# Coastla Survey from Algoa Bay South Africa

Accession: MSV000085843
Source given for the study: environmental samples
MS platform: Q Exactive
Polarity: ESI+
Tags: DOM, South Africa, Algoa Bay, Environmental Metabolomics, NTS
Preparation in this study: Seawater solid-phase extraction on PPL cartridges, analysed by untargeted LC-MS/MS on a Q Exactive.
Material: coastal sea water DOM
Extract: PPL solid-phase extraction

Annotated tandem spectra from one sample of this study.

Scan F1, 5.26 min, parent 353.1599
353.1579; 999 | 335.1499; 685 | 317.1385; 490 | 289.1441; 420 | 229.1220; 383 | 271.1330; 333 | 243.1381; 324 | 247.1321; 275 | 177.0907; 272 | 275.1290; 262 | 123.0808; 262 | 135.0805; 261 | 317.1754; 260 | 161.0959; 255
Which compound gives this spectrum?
Likely formula C18H24O7 ([M+H]+, ion C18H25O7+). (p = 0.97).
Peak assignments: 353.1579: C18H25O7+ (precursor) | 335.1499: C18H23O6+ (H2O lost) | 317.1385: C18H21O5+ (2 H2O lost) | 289.1441: C17H21O4+ (CH2O2 + H2O lost) | 275.1290: C16H19O4+ (C2H6O3 lost) | 271.1330: C17H19O3+ (CH6O4 lost) | 247.1321: C15H19O3+ | 243.1381: C16H19O2+ | 229.1220: C15H17O2+ | 177.0907: C11H13O2+

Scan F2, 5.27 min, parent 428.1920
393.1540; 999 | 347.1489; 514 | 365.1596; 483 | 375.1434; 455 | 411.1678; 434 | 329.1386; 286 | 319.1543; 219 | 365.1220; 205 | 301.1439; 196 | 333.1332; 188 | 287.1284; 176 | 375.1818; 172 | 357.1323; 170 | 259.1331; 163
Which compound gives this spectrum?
Likely formula C20H26O9 ([M+NH4]+, ion C20H30NO9+). (p = 0.94).
Peak assignments: 393.1540: C20H25O8+ (H2O + NH3 lost) | 375.1434: C20H23O7+ (2 H2O + NH3 lost) | 365.1596: C19H25O7+ (CH5NO2 lost) | 347.1489: C19H23O6+ (CH7NO3 lost) | 333.1332: C18H21O6+ (C2H9NO3 lost) | 329.1386: C19H21O5+ (CH9NO4 lost) | 319.1543: C18H23O5+ | 301.1439: C18H21O4+ | 287.1284: C17H19O4+ | 259.1331: C16H19O3+

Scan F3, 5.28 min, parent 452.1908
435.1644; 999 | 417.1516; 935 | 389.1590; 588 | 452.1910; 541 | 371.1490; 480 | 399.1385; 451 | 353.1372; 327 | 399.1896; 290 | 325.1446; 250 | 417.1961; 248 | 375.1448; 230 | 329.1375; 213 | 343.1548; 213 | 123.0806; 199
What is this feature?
The ion is C22H30NO9+. (p = 0.97).
Peak assignments: 452.1910: C22H30NO9+ (precursor) | 435.1644: C22H27O9+ (NH3 lost) | 399.1896: C19H29NO8+• | 389.1590: C21H25O7+ (CH5NO2 lost) | 375.1448: C20H23O7+ (C2H7NO2 lost) | 371.1490: C21H23O6+ (CH7NO3 lost) | 343.1548: C20H23O5+ | 325.1446: C20H21O4+

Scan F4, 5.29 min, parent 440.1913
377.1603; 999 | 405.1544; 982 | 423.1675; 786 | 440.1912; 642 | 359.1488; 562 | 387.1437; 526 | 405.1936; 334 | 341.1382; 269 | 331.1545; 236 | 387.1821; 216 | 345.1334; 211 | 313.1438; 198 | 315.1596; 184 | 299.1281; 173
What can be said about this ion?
Likely formula C21H26O9 ([M+NH4]+, ion C21H30NO9+). (p = 0.96).
Peak assignments: 440.1912: C21H30NO9+ (precursor) | 405.1544: C21H25O8+ (H2O + NH3 lost) | 387.1437: C21H23O7+ (2 H2O + NH3 lost) | 377.1603: C20H25O7+ (CH5NO2 lost) | 359.1488: C20H23O6+ (CH7NO3 lost) | 345.1334: C19H21O6+ (C2H9NO3 lost) | 341.1382: C20H21O5+ (CH9NO4 lost) | 331.1545: C19H23O5+ | 315.1596: C19H23O4+ | 313.1438: C19H21O4+ | 299.1281: C18H19O4+

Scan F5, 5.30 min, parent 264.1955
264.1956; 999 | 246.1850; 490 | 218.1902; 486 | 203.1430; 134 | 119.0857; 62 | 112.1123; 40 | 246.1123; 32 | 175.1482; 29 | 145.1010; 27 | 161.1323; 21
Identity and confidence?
Likely formula C16H25NO2 ([M+H]+, ion C16H26NO2+). (p = 0.90).
Peak assignments: 264.1956: C16H26NO2+ (precursor) | 246.1850: C16H24NO+ (H2O lost) | 218.1902: C15H24N+ (CH2O2 lost) | 203.1430: C14H19O+ (C2H7NO lost) | 175.1482: C13H19+ (C3H7NO2 lost) | 161.1323: C12H17+ | 119.0857: C9H11+ | 112.1123: C7H14N+

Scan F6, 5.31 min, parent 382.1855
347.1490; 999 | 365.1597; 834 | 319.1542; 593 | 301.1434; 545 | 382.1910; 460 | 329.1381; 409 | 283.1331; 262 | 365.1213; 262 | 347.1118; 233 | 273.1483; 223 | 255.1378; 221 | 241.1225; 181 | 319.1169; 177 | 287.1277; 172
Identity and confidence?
Likely formula C19H24O7 ([M+NH4]+, ion C19H28NO7+). (p = 0.96).
Peak assignments: 365.1597: C19H25O7+ (NH3 lost) | 347.1490: C19H23O6+ (H2O + NH3 lost) | 329.1381: C19H21O5+ (2 H2O + NH3 lost) | 319.1542: C18H23O5+ (CH5NO2 lost) | 319.1169: C17H19O6+ (C2H9NO lost) | 301.1434: C18H21O4+ (CH7NO3 lost) | 287.1277: C17H19O4+ (C2H9NO3 lost) | 283.1331: C18H19O3+ (CH9NO4 lost) | 273.1483: C17H21O3+ | 255.1378: C17H19O2+ | 241.1225: C16H17O2+

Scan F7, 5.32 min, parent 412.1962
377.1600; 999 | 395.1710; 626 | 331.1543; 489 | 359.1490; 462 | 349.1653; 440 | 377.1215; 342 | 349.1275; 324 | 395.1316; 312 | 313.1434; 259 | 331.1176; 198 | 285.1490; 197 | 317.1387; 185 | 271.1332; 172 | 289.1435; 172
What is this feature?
Likely formula C20H26O8 ([M+NH4]+, ion C20H30NO8+). (p = 0.95).
Peak assignments: 395.1710: C20H27O8+ (NH3 lost) | 377.1600: C20H25O7+ (H2O + NH3 lost) | 359.1490: C20H23O6+ (2 H2O + NH3 lost) | 349.1653: C19H25O6+ (CH5NO2 lost) | 349.1275: C18H21O7+ (C2H9NO lost) | 331.1543: C19H23O5+ (CH7NO3 lost) | 331.1176: C18H19O6+ (C2H11NO2 lost) | 317.1387: C18H21O5+ (C2H9NO3 lost) | 313.1434: C19H21O4+ (CH9NO4 lost) | 289.1435: C17H21O4+ | 285.1490: C18H21O3+ | 271.1332: C17H19O3+

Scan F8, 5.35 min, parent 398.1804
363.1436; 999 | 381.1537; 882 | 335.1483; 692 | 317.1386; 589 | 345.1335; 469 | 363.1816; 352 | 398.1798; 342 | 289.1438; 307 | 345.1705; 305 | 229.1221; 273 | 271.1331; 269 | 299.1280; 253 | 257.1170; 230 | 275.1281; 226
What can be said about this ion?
Likely formula C19H24O8 ([M+NH4]+, ion C19H28NO8+). (p = 0.96).
Peak assignments: 398.1798: C19H28NO8+ (precursor) | 381.1537: C19H25O8+ (NH3 lost) | 363.1436: C19H23O7+ (H2O + NH3 lost) | 345.1335: C19H21O6+ (2 H2O + NH3 lost) | 335.1483: C18H23O6+ (CH5NO2 lost) | 317.1386: C18H21O5+ (CH7NO3 lost) | 299.1280: C18H19O4+ (CH9NO4 lost) | 289.1438: C17H21O4+ | 275.1281: C16H19O4+ | 271.1331: C17H19O3+ | 257.1170: C16H17O3+ | 229.1221: C15H17O2+

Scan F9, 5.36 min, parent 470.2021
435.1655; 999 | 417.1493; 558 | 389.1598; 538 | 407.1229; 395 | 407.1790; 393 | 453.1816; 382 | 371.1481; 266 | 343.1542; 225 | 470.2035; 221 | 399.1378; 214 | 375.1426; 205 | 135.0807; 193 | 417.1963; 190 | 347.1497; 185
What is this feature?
The ion is C22H32NO10+. (p = 0.93).
Peak assignments: 470.2035: C22H32NO10+ (precursor) | 435.1655: C22H27O9+ (H2O + NH3 lost) | 407.1790: C17H29NO10+• | 389.1598: C21H25O7+ (CH7NO3 lost) | 371.1481: C21H23O6+ (CH9NO4 lost) | 347.1497: C19H23O6+ | 343.1542: C20H23O5+

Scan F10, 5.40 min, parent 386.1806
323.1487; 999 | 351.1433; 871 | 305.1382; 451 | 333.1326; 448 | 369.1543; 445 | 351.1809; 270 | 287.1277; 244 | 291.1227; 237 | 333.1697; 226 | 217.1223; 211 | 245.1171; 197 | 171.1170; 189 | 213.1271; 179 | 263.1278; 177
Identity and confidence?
Likely formula C18H24O8 ([M+NH4]+, ion C18H28NO8+). (p = 0.97).
Peak assignments: 369.1543: C18H25O8+ (NH3 lost) | 351.1433: C18H23O7+ (H2O + NH3 lost) | 333.1326: C18H21O6+ (2 H2O + NH3 lost) | 323.1487: C17H23O6+ (CH5NO2 lost) | 305.1382: C17H21O5+ (CH7NO3 lost) | 291.1227: C16H19O5+ (C2H9NO3 lost) | 287.1277: C17H19O4+ (CH9NO4 lost) | 263.1278: C15H19O4+ | 245.1171: C15H17O3+ | 217.1223: C14H17O2+ | 213.1271: C15H17O+ | 171.1170: C13H15+

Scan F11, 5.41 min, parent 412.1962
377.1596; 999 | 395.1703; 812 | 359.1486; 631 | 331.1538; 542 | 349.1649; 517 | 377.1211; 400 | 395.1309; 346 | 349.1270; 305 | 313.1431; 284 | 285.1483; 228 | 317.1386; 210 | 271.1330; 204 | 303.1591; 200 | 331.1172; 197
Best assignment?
Likely formula C20H26O8 ([M+NH4]+, ion C20H30NO8+). (p = 0.95).
Peak assignments: 395.1703: C20H27O8+ (NH3 lost) | 377.1596: C20H25O7+ (H2O + NH3 lost) | 359.1486: C20H23O6+ (2 H2O + NH3 lost) | 349.1649: C19H25O6+ (CH5NO2 lost) | 331.1538: C19H23O5+ (CH7NO3 lost) | 331.1172: C18H19O6+ (C2H11NO2 lost) | 317.1386: C18H21O5+ (C2H9NO3 lost) | 313.1431: C19H21O4+ (CH9NO4 lost) | 303.1591: C18H23O4+ | 285.1483: C18H21O3+ | 271.1330: C17H19O3+

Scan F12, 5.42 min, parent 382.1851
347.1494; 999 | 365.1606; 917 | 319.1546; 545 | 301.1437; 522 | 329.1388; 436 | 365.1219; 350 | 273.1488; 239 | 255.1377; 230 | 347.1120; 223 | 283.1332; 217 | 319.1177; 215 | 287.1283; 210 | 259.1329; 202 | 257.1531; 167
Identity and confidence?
Likely formula C19H24O7 ([M+NH4]+, ion C19H28NO7+). (p = 0.96).
Peak assignments: 365.1606: C19H25O7+ (NH3 lost) | 347.1494: C19H23O6+ (H2O + NH3 lost) | 329.1388: C19H21O5+ (2 H2O + NH3 lost) | 319.1546: C18H23O5+ (CH5NO2 lost) | 319.1177: C17H19O6+ (C2H9NO lost) | 301.1437: C18H21O4+ (CH7NO3 lost) | 287.1283: C17H19O4+ (C2H9NO3 lost) | 283.1332: C18H19O3+ (CH9NO4 lost) | 273.1488: C17H21O3+ | 259.1329: C16H19O3+ | 257.1531: C17H21O2+ | 255.1377: C17H19O2+

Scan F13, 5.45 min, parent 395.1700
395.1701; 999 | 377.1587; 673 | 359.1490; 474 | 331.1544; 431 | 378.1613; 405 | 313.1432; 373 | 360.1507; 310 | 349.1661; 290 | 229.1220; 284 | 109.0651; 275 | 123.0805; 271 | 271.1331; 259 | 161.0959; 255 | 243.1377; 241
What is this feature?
The ion is C20H27O8+. (p = 1.00).
Peak assignments: 395.1701: C20H27O8+ (precursor) | 377.1587: C20H25O7+ (H2O lost) | 359.1490: C20H23O6+ (2 H2O lost) | 331.1544: C19H23O5+ (CH2O2 + H2O lost) | 313.1432: C19H21O4+ (CH6O4 lost) | 271.1331: C17H19O3+ | 243.1377: C16H19O2+ | 229.1220: C15H17O2+ | 109.0651: C7H9O+

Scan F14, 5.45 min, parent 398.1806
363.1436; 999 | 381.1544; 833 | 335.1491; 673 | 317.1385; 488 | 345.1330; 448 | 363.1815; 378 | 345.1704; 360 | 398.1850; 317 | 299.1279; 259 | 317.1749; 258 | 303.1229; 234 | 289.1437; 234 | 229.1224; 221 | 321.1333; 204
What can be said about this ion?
Likely formula C19H24O8 ([M+NH4]+, ion C19H28NO8+). (p = 0.97).
Peak assignments: 398.1850: C19H28NO8+ (precursor) | 381.1544: C19H25O8+ (NH3 lost) | 363.1436: C19H23O7+ (H2O + NH3 lost) | 345.1330: C19H21O6+ (2 H2O + NH3 lost) | 335.1491: C18H23O6+ (CH5NO2 lost) | 321.1333: C17H21O6+ (C2H7NO2 lost) | 317.1385: C18H21O5+ (CH7NO3 lost) | 303.1229: C17H19O5+ (C2H9NO3 lost) | 299.1279: C18H19O4+ (CH9NO4 lost) | 289.1437: C17H21O4+ | 229.1224: C15H17O2+

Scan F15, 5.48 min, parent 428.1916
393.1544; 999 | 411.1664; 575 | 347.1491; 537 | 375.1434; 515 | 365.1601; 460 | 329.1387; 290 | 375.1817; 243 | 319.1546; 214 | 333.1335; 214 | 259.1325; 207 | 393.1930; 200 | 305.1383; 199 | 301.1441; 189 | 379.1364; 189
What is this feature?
Likely formula C20H26O9 ([M+NH4]+, ion C20H30NO9+). (p = 0.95).
Peak assignments: 411.1664: C20H27O9+ (NH3 lost) | 393.1544: C20H25O8+ (H2O + NH3 lost) | 375.1434: C20H23O7+ (2 H2O + NH3 lost) | 365.1601: C19H25O7+ (CH5NO2 lost) | 347.1491: C19H23O6+ (CH7NO3 lost) | 333.1335: C18H21O6+ (C2H9NO3 lost) | 329.1387: C19H21O5+ (CH9NO4 lost) | 319.1546: C18H23O5+ | 305.1383: C17H21O5+ | 301.1441: C18H21O4+ | 259.1325: C16H19O3+

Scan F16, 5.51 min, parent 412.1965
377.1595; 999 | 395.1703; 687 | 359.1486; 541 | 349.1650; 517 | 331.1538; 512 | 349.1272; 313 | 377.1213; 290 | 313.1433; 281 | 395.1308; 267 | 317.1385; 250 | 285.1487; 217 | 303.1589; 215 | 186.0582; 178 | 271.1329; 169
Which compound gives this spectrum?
Likely formula C20H26O8 ([M+NH4]+, ion C20H30NO8+). (p = 0.94).
Peak assignments: 395.1703: C20H27O8+ (NH3 lost) | 377.1595: C20H25O7+ (H2O + NH3 lost) | 359.1486: C20H23O6+ (2 H2O + NH3 lost) | 349.1650: C19H25O6+ (CH5NO2 lost) | 331.1538: C19H23O5+ (CH7NO3 lost) | 317.1385: C18H21O5+ (C2H9NO3 lost) | 313.1433: C19H21O4+ (CH9NO4 lost) | 303.1589: C18H23O4+ | 285.1487: C18H21O3+ | 271.1329: C17H19O3+

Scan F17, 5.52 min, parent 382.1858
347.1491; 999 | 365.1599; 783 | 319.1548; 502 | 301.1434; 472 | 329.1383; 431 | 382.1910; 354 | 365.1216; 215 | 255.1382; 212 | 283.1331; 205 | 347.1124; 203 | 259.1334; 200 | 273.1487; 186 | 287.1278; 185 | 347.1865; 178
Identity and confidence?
Likely formula C19H24O7 ([M+NH4]+, ion C19H28NO7+). (p = 0.97).
Peak assignments: 365.1599: C19H25O7+ (NH3 lost) | 347.1491: C19H23O6+ (H2O + NH3 lost) | 329.1383: C19H21O5+ (2 H2O + NH3 lost) | 319.1548: C18H23O5+ (CH5NO2 lost) | 301.1434: C18H21O4+ (CH7NO3 lost) | 287.1278: C17H19O4+ (C2H9NO3 lost) | 283.1331: C18H19O3+ (CH9NO4 lost) | 273.1487: C17H21O3+ | 259.1334: C16H19O3+ | 255.1382: C17H19O2+

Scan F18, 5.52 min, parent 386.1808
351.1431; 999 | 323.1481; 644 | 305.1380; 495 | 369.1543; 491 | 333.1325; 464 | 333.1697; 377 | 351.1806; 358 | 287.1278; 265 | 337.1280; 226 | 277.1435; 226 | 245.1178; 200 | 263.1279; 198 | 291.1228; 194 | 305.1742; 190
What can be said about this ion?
Likely formula C18H24O8 ([M+NH4]+, ion C18H28NO8+). (p = 0.96).
Peak assignments: 369.1543: C18H25O8+ (NH3 lost) | 351.1431: C18H23O7+ (H2O + NH3 lost) | 337.1280: C17H21O7+ (CH7NO lost) | 333.1325: C18H21O6+ (2 H2O + NH3 lost) | 305.1380: C17H21O5+ (CH7NO3 lost) | 291.1228: C16H19O5+ (C2H9NO3 lost) | 287.1278: C17H19O4+ (CH9NO4 lost) | 277.1435: C16H21O4+ | 263.1279: C15H19O4+ | 245.1178: C15H17O3+

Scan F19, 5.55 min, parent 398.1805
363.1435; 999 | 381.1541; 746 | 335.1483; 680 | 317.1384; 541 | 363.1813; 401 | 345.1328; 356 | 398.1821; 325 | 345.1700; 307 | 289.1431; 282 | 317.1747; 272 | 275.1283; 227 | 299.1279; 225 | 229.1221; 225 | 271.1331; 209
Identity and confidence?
Likely formula C19H24O8 ([M+NH4]+, ion C19H28NO8+). (p = 0.96).
Peak assignments: 398.1821: C19H28NO8+ (precursor) | 381.1541: C19H25O8+ (NH3 lost) | 363.1435: C19H23O7+ (H2O + NH3 lost) | 345.1328: C19H21O6+ (2 H2O + NH3 lost) | 335.1483: C18H23O6+ (CH5NO2 lost) | 317.1384: C18H21O5+ (CH7NO3 lost) | 299.1279: C18H19O4+ (CH9NO4 lost) | 289.1431: C17H21O4+ | 275.1283: C16H19O4+ | 271.1331: C17H19O3+ | 229.1221: C15H17O2+

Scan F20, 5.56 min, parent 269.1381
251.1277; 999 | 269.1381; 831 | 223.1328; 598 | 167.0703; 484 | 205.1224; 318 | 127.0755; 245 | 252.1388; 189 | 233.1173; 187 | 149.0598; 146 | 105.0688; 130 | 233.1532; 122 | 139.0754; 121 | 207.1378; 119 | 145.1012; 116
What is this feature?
Likely formula C14H20O5 ([M+H]+, ion C14H21O5+). (p = 0.86).
Peak assignments: 269.1381: C14H21O5+ (precursor) | 251.1277: C14H19O4+ (H2O lost) | 233.1173: C14H17O3+ (2 H2O lost) | 223.1328: C13H19O3+ (CH2O2 lost) | 207.1378: C13H19O2+ (CH2O3 lost) | 205.1224: C13H17O2+ (CH2O2 + H2O lost) | 167.0703: C9H11O3+ | 149.0598: C9H9O2+ | 139.0754: C8H11O2+ | 127.0755: C7H11O2+

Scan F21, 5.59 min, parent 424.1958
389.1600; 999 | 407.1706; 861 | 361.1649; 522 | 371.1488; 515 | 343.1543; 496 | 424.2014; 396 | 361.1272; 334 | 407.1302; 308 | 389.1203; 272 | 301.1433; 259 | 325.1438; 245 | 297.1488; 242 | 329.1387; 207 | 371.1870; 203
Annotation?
Likely formula C21H26O8 ([M+NH4]+, ion C21H30NO8+). (p = 0.94).
Peak assignments: 424.2014: C21H30NO8+ (precursor) | 407.1706: C21H27O8+ (NH3 lost) | 389.1600: C21H25O7+ (H2O + NH3 lost) | 371.1488: C21H23O6+ (2 H2O + NH3 lost) | 361.1649: C20H25O6+ (CH5NO2 lost) | 343.1543: C20H23O5+ (CH7NO3 lost) | 329.1387: C19H21O5+ (C2H9NO3 lost) | 325.1438: C20H21O4+ (CH9NO4 lost) | 301.1433: C18H21O4+ | 297.1488: C19H21O3+

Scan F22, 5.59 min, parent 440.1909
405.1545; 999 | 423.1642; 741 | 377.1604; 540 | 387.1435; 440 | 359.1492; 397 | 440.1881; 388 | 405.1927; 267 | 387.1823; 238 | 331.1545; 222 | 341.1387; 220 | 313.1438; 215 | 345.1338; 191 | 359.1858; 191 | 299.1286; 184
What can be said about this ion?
Likely formula C21H26O9 ([M+NH4]+, ion C21H30NO9+). (p = 0.95).
Peak assignments: 440.1881: C21H30NO9+ (precursor) | 423.1642: C21H27O9+ (NH3 lost) | 405.1545: C21H25O8+ (H2O + NH3 lost) | 387.1435: C21H23O7+ (2 H2O + NH3 lost) | 377.1604: C20H25O7+ (CH5NO2 lost) | 359.1492: C20H23O6+ (CH7NO3 lost) | 345.1338: C19H21O6+ (C2H9NO3 lost) | 341.1387: C20H21O5+ (CH9NO4 lost) | 331.1545: C19H23O5+ | 313.1438: C19H21O4+ | 299.1286: C18H19O4+

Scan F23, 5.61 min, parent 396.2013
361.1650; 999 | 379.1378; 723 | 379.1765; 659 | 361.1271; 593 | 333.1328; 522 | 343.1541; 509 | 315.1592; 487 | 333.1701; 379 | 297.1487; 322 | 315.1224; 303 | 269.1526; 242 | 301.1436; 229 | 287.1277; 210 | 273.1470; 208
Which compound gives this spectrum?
Likely formula C20H26O7 ([M+NH4]+, ion C20H30NO7+). (p = 0.97).
Peak assignments: 379.1765: C20H27O7+ (NH3 lost) | 361.1650: C20H25O6+ (H2O + NH3 lost) | 343.1541: C20H23O5+ (2 H2O + NH3 lost) | 333.1701: C19H25O5+ (CH5NO2 lost) | 333.1328: C18H21O6+ (C2H9NO lost) | 315.1592: C19H23O4+ (CH7NO3 lost) | 315.1224: C18H19O5+ (C2H11NO2 lost) | 301.1436: C18H21O4+ (C2H9NO3 lost) | 297.1487: C19H21O3+ (CH9NO4 lost) | 287.1277: C17H19O4+

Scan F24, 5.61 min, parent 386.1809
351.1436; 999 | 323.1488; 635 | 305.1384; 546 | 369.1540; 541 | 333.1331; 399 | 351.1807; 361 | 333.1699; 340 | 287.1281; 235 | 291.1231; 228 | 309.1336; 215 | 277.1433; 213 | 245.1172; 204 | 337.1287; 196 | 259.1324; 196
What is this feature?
Likely formula C18H24O8 ([M+NH4]+, ion C18H28NO8+). (p = 0.96).
Peak assignments: 369.1540: C18H25O8+ (NH3 lost) | 351.1436: C18H23O7+ (H2O + NH3 lost) | 337.1287: C17H21O7+ (CH7NO lost) | 333.1331: C18H21O6+ (2 H2O + NH3 lost) | 323.1488: C17H23O6+ (CH5NO2 lost) | 309.1336: C16H21O6+ (C2H7NO2 lost) | 305.1384: C17H21O5+ (CH7NO3 lost) | 291.1231: C16H19O5+ (C2H9NO3 lost) | 287.1281: C17H19O4+ (CH9NO4 lost) | 277.1433: C16H21O4+ | 259.1324: C16H19O3+ | 245.1172: C15H17O3+

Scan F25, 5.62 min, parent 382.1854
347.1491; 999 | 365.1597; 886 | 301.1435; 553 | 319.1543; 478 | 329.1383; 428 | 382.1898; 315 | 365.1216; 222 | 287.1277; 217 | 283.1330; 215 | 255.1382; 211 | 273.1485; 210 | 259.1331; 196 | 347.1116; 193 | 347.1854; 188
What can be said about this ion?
Likely formula C19H24O7 ([M+NH4]+, ion C19H28NO7+). (p = 0.96).
Peak assignments: 382.1898: C19H28NO7+ (precursor) | 365.1597: C19H25O7+ (NH3 lost) | 347.1491: C19H23O6+ (H2O + NH3 lost) | 329.1383: C19H21O5+ (2 H2O + NH3 lost) | 319.1543: C18H23O5+ (CH5NO2 lost) | 301.1435: C18H21O4+ (CH7NO3 lost) | 287.1277: C17H19O4+ (C2H9NO3 lost) | 283.1330: C18H19O3+ (CH9NO4 lost) | 273.1485: C17H21O3+ | 259.1331: C16H19O3+ | 255.1382: C17H19O2+

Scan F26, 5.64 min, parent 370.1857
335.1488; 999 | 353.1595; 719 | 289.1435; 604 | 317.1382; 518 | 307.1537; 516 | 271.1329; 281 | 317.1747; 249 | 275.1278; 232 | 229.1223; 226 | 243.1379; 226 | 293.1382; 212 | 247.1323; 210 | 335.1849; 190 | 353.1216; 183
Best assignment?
Likely formula C18H24O7 ([M+NH4]+, ion C18H28NO7+). (p = 0.97).
Peak assignments: 353.1595: C18H25O7+ (NH3 lost) | 335.1488: C18H23O6+ (H2O + NH3 lost) | 317.1382: C18H21O5+ (2 H2O + NH3 lost) | 307.1537: C17H23O5+ (CH5NO2 lost) | 293.1382: C16H21O5+ (C2H7NO2 lost) | 289.1435: C17H21O4+ (CH7NO3 lost) | 275.1278: C16H19O4+ (C2H9NO3 lost) | 271.1329: C17H19O3+ (CH9NO4 lost) | 247.1323: C15H19O3+ | 243.1379: C16H19O2+ | 229.1223: C15H17O2+

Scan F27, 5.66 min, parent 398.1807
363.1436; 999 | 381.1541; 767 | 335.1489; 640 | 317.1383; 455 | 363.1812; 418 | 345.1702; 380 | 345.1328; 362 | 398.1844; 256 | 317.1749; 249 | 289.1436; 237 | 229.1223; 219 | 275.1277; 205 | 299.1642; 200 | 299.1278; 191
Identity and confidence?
Likely formula C19H24O8 ([M+NH4]+, ion C19H28NO8+). (p = 0.95).
Peak assignments: 398.1844: C19H28NO8+ (precursor) | 381.1541: C19H25O8+ (NH3 lost) | 363.1436: C19H23O7+ (H2O + NH3 lost) | 345.1328: C19H21O6+ (2 H2O + NH3 lost) | 335.1489: C18H23O6+ (CH5NO2 lost) | 317.1383: C18H21O5+ (CH7NO3 lost) | 299.1278: C18H19O4+ (CH9NO4 lost) | 289.1436: C17H21O4+ | 275.1277: C16H19O4+ | 229.1223: C15H17O2+

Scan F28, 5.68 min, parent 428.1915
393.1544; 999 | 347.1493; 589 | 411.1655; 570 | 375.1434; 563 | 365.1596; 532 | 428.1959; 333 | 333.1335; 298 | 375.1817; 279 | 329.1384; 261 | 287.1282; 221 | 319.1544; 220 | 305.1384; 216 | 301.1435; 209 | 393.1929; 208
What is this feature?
Likely formula C20H26O9 ([M+NH4]+, ion C20H30NO9+). (p = 0.95).
Peak assignments: 428.1959: C20H30NO9+ (precursor) | 411.1655: C20H27O9+ (NH3 lost) | 393.1544: C20H25O8+ (H2O + NH3 lost) | 375.1434: C20H23O7+ (2 H2O + NH3 lost) | 365.1596: C19H25O7+ (CH5NO2 lost) | 347.1493: C19H23O6+ (CH7NO3 lost) | 333.1335: C18H21O6+ (C2H9NO3 lost) | 329.1384: C19H21O5+ (CH9NO4 lost) | 319.1544: C18H23O5+ | 305.1384: C17H21O5+ | 301.1435: C18H21O4+ | 287.1282: C17H19O4+

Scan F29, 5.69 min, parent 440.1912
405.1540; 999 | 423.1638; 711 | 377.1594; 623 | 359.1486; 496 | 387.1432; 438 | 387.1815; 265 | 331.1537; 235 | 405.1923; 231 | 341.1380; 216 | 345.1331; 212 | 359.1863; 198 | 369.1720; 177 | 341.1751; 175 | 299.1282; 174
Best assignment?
Likely formula C21H26O9 ([M+NH4]+, ion C21H30NO9+). (p = 0.96).
Peak assignments: 405.1540: C21H25O8+ (H2O + NH3 lost) | 387.1432: C21H23O7+ (2 H2O + NH3 lost) | 377.1594: C20H25O7+ (CH5NO2 lost) | 359.1486: C20H23O6+ (CH7NO3 lost) | 345.1331: C19H21O6+ (C2H9NO3 lost) | 341.1380: C20H21O5+ (CH9NO4 lost) | 331.1537: C19H23O5+ | 299.1282: C18H19O4+

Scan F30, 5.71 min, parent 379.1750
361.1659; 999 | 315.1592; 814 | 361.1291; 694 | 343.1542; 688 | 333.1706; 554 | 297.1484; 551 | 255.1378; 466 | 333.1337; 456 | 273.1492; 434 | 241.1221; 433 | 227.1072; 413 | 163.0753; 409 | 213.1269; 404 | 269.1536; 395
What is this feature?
Likely formula C20H26O7 ([M+H]+, ion C20H27O7+). (p = 0.96).
Peak assignments: 361.1659: C20H25O6+ (H2O lost) | 343.1542: C20H23O5+ (2 H2O lost) | 333.1706: C19H25O5+ (CH2O2 lost) | 333.1337: C18H21O6+ (C2H6O lost) | 315.1592: C19H23O4+ (CH2O2 + H2O lost) | 297.1484: C19H21O3+ (CH6O4 lost) | 273.1492: C17H21O3+ | 269.1536: C18H21O2+ | 255.1378: C17H19O2+ | 241.1221: C16H17O2+ | 227.1072: C15H15O2+ | 213.1269: C15H17O+ | 163.0753: C10H11O2+

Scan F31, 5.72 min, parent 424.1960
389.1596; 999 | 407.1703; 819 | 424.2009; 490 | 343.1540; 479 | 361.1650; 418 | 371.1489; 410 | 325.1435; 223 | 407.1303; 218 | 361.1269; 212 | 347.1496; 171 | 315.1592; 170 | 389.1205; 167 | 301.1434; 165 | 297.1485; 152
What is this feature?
Likely formula C21H26O8 ([M+NH4]+, ion C21H30NO8+). (p = 0.93).
Peak assignments: 424.2009: C21H30NO8+ (precursor) | 407.1703: C21H27O8+ (NH3 lost) | 389.1596: C21H25O7+ (H2O + NH3 lost) | 371.1489: C21H23O6+ (2 H2O + NH3 lost) | 361.1650: C20H25O6+ (CH5NO2 lost) | 347.1496: C19H23O6+ (C2H7NO2 lost) | 343.1540: C20H23O5+ (CH7NO3 lost) | 325.1435: C20H21O4+ (CH9NO4 lost) | 315.1592: C19H23O4+ | 301.1434: C18H21O4+ | 297.1485: C19H21O3+

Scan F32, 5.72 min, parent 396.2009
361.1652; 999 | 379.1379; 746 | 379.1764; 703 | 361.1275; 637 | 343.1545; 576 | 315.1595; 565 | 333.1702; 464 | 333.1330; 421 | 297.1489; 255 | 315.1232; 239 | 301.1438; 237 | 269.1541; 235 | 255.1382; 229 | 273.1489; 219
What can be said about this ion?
Likely formula C20H26O7 ([M+NH4]+, ion C20H30NO7+). (p = 0.98).
Peak assignments: 379.1764: C20H27O7+ (NH3 lost) | 361.1652: C20H25O6+ (H2O + NH3 lost) | 343.1545: C20H23O5+ (2 H2O + NH3 lost) | 333.1702: C19H25O5+ (CH5NO2 lost) | 333.1330: C18H21O6+ (C2H9NO lost) | 315.1595: C19H23O4+ (CH7NO3 lost) | 315.1232: C18H19O5+ (C2H11NO2 lost) | 301.1438: C18H21O4+ (C2H9NO3 lost) | 297.1489: C19H21O3+ (CH9NO4 lost) | 273.1489: C17H21O3+ | 269.1541: C18H21O2+ | 255.1382: C17H19O2+

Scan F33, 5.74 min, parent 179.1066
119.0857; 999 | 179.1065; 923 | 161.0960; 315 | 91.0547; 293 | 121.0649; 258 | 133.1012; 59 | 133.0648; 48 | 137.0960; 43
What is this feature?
The ion is C11H15O2+. (p = 1.00).
Peak assignments: 179.1065: C11H15O2+ (precursor) | 137.0960: C9H13O+ (C2H2O lost) | 133.0648: C9H9O+ (C2H6O lost) | 121.0649: C8H9O+ (C3H6O lost) | 119.0857: C9H11+ (C2H4O2 lost) | 91.0547: C7H7+ (C4H8O2 lost)
